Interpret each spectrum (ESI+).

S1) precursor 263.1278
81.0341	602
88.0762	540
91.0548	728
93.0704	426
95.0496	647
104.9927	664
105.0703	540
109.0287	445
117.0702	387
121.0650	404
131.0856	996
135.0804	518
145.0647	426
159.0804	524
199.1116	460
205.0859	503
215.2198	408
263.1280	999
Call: Ion C15H19O4+, likely [M+H]+ of C15H18O4; structure open. Collision energy 27.5.
Assigned peaks: 81.0341 = C5H5O+ | 91.0548 = C7H7+ | 93.0704 = C7H9+ | 95.0496 = C6H7O+ | 105.0703 = C8H9+ | 109.0287 = C6H5O2+ | 117.0702 = C9H9+ | 121.0650 = C8H9O+ | 131.0856 = C10H11+ | 135.0804 = C9H11O+ | 145.0647 = C10H9O+ | 159.0804 = C11H11O+ | 199.1116 = C14H15O+ | 205.0859 = C12H13O3+ | 263.1280 = precursor

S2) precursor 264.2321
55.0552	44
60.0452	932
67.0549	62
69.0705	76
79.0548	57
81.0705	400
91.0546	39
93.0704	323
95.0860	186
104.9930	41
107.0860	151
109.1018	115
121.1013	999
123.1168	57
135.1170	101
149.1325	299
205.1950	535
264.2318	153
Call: Ion formula C17H30NO+; adduct and structure open. Likely class: Prenol lipids. Collision energy 27.5.
Assigned peaks: 55.0552 = C4H7+ | 60.0452 = C2H6NO+ | 67.0549 = C5H7+ | 69.0705 = C5H9+ | 79.0548 = C6H7+ | 81.0705 = C6H9+ | 93.0704 = C7H9+ | 95.0860 = C7H11+ | 107.0860 = C8H11+ | 109.1018 = C8H13+ | 121.1013 = C9H13+ | 123.1168 = C9H15+ | 135.1170 = C10H15+ | 149.1325 = C11H17+ | 205.1950 = C15H25+ | 264.2318 = precursor
Structure candidates for C17H29NO [M+H]+, most likely first: CC(=O)NC1(C)CCC(C(C)=CC=CC(C)C)CC1: 0.16 | CC(=O)NC(C)(CCC=C(C)C)C1CC=C(C)CC1 (in silico): 0.06 | CC(=O)NC12CCCC(C)(CCC3C1CC3(C)C)C2: 0.04 | other: 0.74

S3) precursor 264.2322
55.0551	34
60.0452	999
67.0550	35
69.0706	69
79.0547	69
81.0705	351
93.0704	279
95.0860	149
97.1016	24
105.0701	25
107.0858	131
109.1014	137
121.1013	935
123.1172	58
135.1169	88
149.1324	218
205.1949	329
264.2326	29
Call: Ion formula C17H30NO+; adduct and structure open. Collision energy 27.5.
Assigned peaks: 60.0452 = C2H6NO+ | 69.0706 = C5H9+ | 79.0547 = C6H7+ | 81.0705 = C6H9+ | 93.0704 = C7H9+ | 95.0860 = C7H11+ | 107.0858 = C8H11+ | 109.1014 = C8H13+ | 121.1013 = C9H13+ | 123.1172 = C9H15+ | 135.1169 = C10H15+ | 149.1324 = C11H17+ | 205.1949 = C15H25+ | 264.2326 = precursor
Structure candidates for C17H29NO [M+H]+, most likely first: CC(=O)NC1(C)CCC(C(C)=CC=CC(C)C)CC1: 0.16 | CC(=O)NC(C)(CCC=C(C)C)C1CC=C(C)CC1 (in silico): 0.06 | CC(=O)NC12CCCC(C)(CCC3C1CC3(C)C)C2: 0.04 | other: 0.74

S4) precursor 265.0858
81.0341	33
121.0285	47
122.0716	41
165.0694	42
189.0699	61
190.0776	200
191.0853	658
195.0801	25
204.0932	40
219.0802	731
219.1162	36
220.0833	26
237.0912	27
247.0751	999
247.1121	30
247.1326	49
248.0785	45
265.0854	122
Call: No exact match. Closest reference: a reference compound, C=C1COc2c1c(O)c(O)c1c2ccc2c(C)cccc21 ([M+H]+ 279.1016), shifted by -14.0157 (-CH2). Formula C17H12O3, [M+H]+. Probably one CH2 fewer (demethylated form or lower homolog); the site is not known. The link is tentative. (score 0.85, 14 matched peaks). Collision energy 27.5.
Assigned peaks: 165.0694 = C13H9+ | 189.0699 = C15H9+ | 190.0776 = C15H10+• | 191.0853 = C15H11+ | 195.0801 = C14H11O+ | 219.0802 = C16H11O+ | 237.0912 = C16H13O2+ | 247.0751 = C17H11O2+ | 265.0854 = precursor

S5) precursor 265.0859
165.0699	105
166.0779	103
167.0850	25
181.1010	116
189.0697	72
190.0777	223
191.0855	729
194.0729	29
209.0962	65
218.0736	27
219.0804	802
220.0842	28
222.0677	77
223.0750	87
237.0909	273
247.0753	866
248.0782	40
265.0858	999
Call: Level 3: related to the [M+H]+ ion of Dihydrotanshinone i, Cc1cccc2c3c(ccc12)C1=C(C(=O)C3=O)C(C)CO1, with -CH2 (-14.0157 Da). That gives C17H12O3 ([M+H]+). Likely change: one CH2 fewer (demethylated form or lower homolog). The formula is firmer than the structure. Collision energy 27.5.
Assigned peaks: 165.0699 = C13H9+ | 166.0779 = C13H10+• | 167.0850 = C13H11+ | 181.1010 = C14H13+ | 189.0697 = C15H9+ | 190.0777 = C15H10+• | 191.0855 = C15H11+ | 209.0962 = C15H13O+ | 219.0804 = C16H11O+ | 223.0750 = C15H11O2+ | 237.0909 = C16H13O2+ | 247.0753 = C17H11O2+ | 265.0858 = precursor

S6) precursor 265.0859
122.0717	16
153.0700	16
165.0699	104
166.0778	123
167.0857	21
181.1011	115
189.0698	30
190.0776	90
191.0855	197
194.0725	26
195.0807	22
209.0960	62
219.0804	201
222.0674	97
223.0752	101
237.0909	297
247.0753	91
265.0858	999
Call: Ion formula C17H13O3+; adduct and structure open. Collision energy 27.5.
Assigned peaks: 153.0700 = C12H9+ | 165.0699 = C13H9+ | 166.0778 = C13H10+• | 167.0857 = C13H11+ | 181.1011 = C14H13+ | 189.0698 = C15H9+ | 190.0776 = C15H10+• | 191.0855 = C15H11+ | 195.0807 = C14H11O+ | 209.0960 = C15H13O+ | 219.0804 = C16H11O+ | 222.0674 = C15H10O2+• | 223.0752 = C15H11O2+ | 237.0909 = C16H13O2+ | 247.0753 = C17H11O2+ | 265.0858 = precursor

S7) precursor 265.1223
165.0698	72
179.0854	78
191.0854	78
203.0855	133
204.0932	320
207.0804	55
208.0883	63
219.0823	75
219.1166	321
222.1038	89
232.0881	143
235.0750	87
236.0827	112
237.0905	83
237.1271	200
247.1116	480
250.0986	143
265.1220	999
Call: Ion C18H17O2+, likely [M+H]+ of C18H16O2; structure open. Collision energy 27.5.
Assigned peaks: 165.0698 = C13H9+ | 179.0854 = C14H11+ | 191.0854 = C15H11+ | 203.0855 = C16H11+ | 204.0932 = C16H12+• | 207.0804 = C15H11O+ | 208.0883 = C15H12O+• | 219.1166 = C17H15+ | 222.1038 = C16H14O+• | 232.0881 = C17H12O+• | 235.0750 = C16H11O2+ | 236.0827 = C16H12O2+• | 237.0905 = C16H13O2+ | 237.1271 = C17H17O+ | 247.1116 = C18H15O+ | 250.0986 = C17H14O2+• | 265.1220 = precursor

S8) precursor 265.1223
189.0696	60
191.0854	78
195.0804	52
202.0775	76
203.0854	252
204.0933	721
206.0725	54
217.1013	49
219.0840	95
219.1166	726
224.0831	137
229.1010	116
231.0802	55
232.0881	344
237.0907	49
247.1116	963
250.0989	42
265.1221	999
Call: Ion formula C18H17O2+; adduct and structure open. Collision energy 27.5.
Assigned peaks: 189.0696 = C15H9+ | 191.0854 = C15H11+ | 195.0804 = C14H11O+ | 203.0854 = C16H11+ | 204.0933 = C16H12+• | 217.1013 = C17H13+ | 219.1166 = C17H15+ | 224.0831 = C15H12O2+• | 229.1010 = C18H13+ | 231.0802 = C17H11O+ | 232.0881 = C17H12O+• | 237.0907 = C16H13O2+ | 247.1116 = C18H15O+ | 265.1221 = precursor

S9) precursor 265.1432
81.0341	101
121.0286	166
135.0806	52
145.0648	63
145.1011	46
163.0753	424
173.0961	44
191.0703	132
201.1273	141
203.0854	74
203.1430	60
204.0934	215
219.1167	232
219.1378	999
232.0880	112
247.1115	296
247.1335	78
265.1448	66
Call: Ion formula C15H21O4+; adduct and structure open. Collision energy 27.5.
Assigned peaks: 81.0341 = C5H5O+ | 121.0286 = C7H5O2+ | 135.0806 = C9H11O+ | 145.0648 = C10H9O+ | 145.1011 = C11H13+ | 163.0753 = C10H11O2+ | 173.0961 = C12H13O+ | 191.0703 = C11H11O3+ | 201.1273 = C14H17O+ | 203.1430 = C14H19O+ | 219.1378 = C14H19O2+ | 247.1335 = C15H19O3+ | 265.1448 = precursor

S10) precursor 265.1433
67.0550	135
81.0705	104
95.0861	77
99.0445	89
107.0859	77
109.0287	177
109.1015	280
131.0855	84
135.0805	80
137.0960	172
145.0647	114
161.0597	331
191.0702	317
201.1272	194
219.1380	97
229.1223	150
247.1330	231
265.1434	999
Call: Ion formula C15H21O4+; adduct and structure open. Collision energy 27.5.
Assigned peaks: 67.0550 = C5H7+ | 81.0705 = C6H9+ | 95.0861 = C7H11+ | 99.0445 = C5H7O2+ | 107.0859 = C8H11+ | 109.0287 = C6H5O2+ | 109.1015 = C8H13+ | 131.0855 = C10H11+ | 135.0805 = C9H11O+ | 137.0960 = C9H13O+ | 145.0647 = C10H9O+ | 161.0597 = C10H9O2+ | 191.0702 = C11H11O3+ | 201.1272 = C14H17O+ | 219.1380 = C14H19O2+ | 229.1223 = C15H17O2+ | 247.1330 = C15H19O3+ | 265.1434 = precursor

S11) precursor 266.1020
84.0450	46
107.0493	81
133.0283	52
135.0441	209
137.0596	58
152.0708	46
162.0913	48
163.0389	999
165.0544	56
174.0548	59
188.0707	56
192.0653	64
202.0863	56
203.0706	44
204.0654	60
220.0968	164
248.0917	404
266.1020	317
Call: Ion C13H16NO5+, likely [M+H]+ of C13H15NO5; structure open. Collision energy 27.5.
Assigned peaks: 84.0450 = C4H6NO+ | 107.0493 = C7H7O+ | 133.0283 = C8H5O2+ | 135.0441 = C8H7O2+ | 137.0596 = C8H9O2+ | 152.0708 = C8H10NO2+ | 162.0913 = C10H12NO+ | 163.0389 = C9H7O3+ | 165.0544 = C9H9O3+ | 174.0548 = C10H8NO2+ | 188.0707 = C11H10NO2+ | 192.0653 = C10H10NO3+ | 202.0863 = C12H12NO2+ | 203.0706 = C12H11O3+ | 204.0654 = C11H10NO3+ | 220.0968 = C12H14NO3+ | 248.0917 = C13H14NO4+ | 266.1020 = precursor

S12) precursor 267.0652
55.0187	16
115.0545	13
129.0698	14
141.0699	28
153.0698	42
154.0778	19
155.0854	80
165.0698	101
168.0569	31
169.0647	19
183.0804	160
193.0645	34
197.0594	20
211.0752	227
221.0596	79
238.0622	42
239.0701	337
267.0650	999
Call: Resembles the [M+H-H2O]+ spectrum of 2',6-Dihydroxyflavanone (O=C1CC(c2ccccc2O)Oc2ccc(O)cc21, m/z 239.0703); the precursor differs by +CO. Ion formula C16H11O4+. The scaffold is a hypothesis. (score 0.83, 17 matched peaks). Collision energy 27.5.
Assigned peaks: 55.0187 = C3H3O+ | 115.0545 = C9H7+ | 153.0698 = C12H9+ | 165.0698 = C13H9+ | 169.0647 = C12H9O+ | 183.0804 = C13H11O+ | 193.0645 = C14H9O+ | 197.0594 = C13H9O2+ | 211.0752 = C14H11O2+ | 221.0596 = C15H9O2+ | 238.0622 = C15H10O3+• | 239.0701 = C15H11O3+ | 267.0650 = precursor
